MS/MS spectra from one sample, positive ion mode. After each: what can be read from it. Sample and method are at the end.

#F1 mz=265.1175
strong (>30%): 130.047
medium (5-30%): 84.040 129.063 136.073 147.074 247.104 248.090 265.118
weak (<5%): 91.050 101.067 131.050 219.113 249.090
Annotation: Phenylacetylglutamine, C13H16N2O4, [M+H]+, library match (level 2). SMILES c1cccc(CC(O)=NC(CCC(=N)O)C(=O)O)c1. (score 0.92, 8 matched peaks). Elutes at 2.1 min.

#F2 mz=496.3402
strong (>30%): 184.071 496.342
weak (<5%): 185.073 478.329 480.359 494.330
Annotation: The ion is C24H51NO7P+. Estimated probability 0.99. Elutes at 4.3 min.

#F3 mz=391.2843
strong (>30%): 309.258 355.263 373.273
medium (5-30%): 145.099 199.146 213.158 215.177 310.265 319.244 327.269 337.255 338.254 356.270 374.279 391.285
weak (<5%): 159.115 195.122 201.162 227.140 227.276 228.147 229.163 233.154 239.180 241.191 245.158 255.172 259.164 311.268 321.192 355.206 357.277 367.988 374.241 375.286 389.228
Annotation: Level 2: 12-Ketolithocholic acid | C24H38O4 | [M+H]+ | CC(CCC(=O)O)C1CCC2C3CCC4CC(O)CCC4(C)C3CC(=O)C12C. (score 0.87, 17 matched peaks). Elutes at 3.9 min.

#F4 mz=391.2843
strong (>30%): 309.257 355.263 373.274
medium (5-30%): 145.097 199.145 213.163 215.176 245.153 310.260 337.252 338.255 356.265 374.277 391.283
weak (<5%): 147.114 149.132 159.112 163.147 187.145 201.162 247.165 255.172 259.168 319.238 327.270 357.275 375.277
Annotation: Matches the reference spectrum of 12-Ketolithocholic acid. Formula C24H38O4, ion [M+H]+, structure CC(CCC(=O)O)C1CCC2C3CCC4CC(O)CCC4(C)C3CC(=O)C12C. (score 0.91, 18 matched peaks). Elutes at 3.9 min.

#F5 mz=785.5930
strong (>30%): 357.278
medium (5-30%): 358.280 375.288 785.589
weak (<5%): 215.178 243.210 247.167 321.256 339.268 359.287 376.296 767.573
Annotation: The ion is C48H81O8+. Estimated probability 1.00. Elutes at 4.1 min.
Ranked candidates for C24H40O4 [2M+H]+: ChenoDeoxyCholic acid, CC(CCC(=O)O)C1CCC2C3C(O)CC4CC(O)CCC4(C)C3CCC12C (0.30); Hyodeoxycholic acid, CC(CCC(=O)O)C1CCC2C3CC(O)C4CC(O)CCC4(C)C3CCC12C (0.06); none of these (0.64)

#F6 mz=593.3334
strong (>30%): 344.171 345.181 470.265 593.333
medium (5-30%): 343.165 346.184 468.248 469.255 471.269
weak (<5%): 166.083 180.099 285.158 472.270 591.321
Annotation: Likely formula C33H44N4O6 ([M+H]+, ion C33H45N4O6+). Estimated probability 0.99. Elutes at 3.0 min.
Ranked candidates for C33H44N4O6 [M+H]+: Urobilinogen, CCC1=C(C)C(Cc2[nH]c(Cc3[nH]c(CC4NC(=O)C(C)=C4CC)c(C)c3CCC(=O)O)c(CCC(=O)O)c2C)NC1=O (0.49); CCC1=C(C)C(Cc2[nH]c(Cc3[nH]c(CC4NC(=O)C(CC)=C4C)c(C)c3CCC(=O)O)c(CCC(=O)O)c2C)NC1=O (0.03); CCC=C(C)C(Cc1[nH]c(C=C2N=C(CC3NC(=O)C(C)=C3CC)C(C)=C2CCC(=O)O)c(CCC(=O)O)c1C)NC=O (0.03); none of these (0.45)

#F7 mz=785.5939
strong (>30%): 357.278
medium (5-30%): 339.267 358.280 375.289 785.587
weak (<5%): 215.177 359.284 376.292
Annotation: The ion is C48H81O8+. Class: Steroids and steroid derivatives. Estimated probability 1.00. Elutes at 4.1 min.
Ranked candidates for C24H40O4 [2M+H]+: ChenoDeoxyCholic acid, CC(CCC(=O)O)C1CCC2C3C(O)CC4CC(O)CCC4(C)C3CCC12C (0.30); Hyodeoxycholic acid, CC(CCC(=O)O)C1CCC2C3CC(O)C4CC(O)CCC4(C)C3CCC12C (0.06); none of these (0.64)

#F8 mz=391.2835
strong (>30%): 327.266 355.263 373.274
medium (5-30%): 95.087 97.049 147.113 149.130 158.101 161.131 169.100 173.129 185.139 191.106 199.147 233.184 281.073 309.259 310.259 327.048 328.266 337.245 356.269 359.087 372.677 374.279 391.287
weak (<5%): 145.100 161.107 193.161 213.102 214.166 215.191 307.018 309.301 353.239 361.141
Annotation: The ion is C24H39O4+. Class: Steroids and steroid derivatives. Estimated probability 1.00. Elutes at 3.8 min.

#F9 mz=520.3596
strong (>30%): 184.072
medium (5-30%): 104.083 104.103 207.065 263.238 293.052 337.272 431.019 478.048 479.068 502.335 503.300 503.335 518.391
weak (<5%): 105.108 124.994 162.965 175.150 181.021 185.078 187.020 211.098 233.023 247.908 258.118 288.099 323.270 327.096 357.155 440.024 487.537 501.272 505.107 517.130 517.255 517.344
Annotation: Not annotated. Elutes at 4.3 min.

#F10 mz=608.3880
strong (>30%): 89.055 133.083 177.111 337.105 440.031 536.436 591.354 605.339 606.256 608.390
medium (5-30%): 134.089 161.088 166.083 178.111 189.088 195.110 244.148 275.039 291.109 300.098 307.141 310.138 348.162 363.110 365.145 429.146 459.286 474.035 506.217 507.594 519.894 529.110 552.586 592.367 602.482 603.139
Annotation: No annotation. Elutes at 2.6 min.

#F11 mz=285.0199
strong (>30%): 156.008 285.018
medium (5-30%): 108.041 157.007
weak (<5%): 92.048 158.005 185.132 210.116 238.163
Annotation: The ion is C10H10ClN4O2S+. Class: Benzene and substituted derivatives. Possibly formed in the source. Estimated probability 1.00. Elutes at 2.6 min.

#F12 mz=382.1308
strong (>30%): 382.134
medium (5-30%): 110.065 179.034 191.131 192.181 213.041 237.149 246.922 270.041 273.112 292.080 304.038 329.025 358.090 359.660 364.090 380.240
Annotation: Unassigned. Elutes at 4.0 min.

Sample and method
Sample origin: Homo sapiens
Mass spectrometer: maXis
Sample metadata: clinical group: healthy; material: feces
Dataset: DrugMetabolism
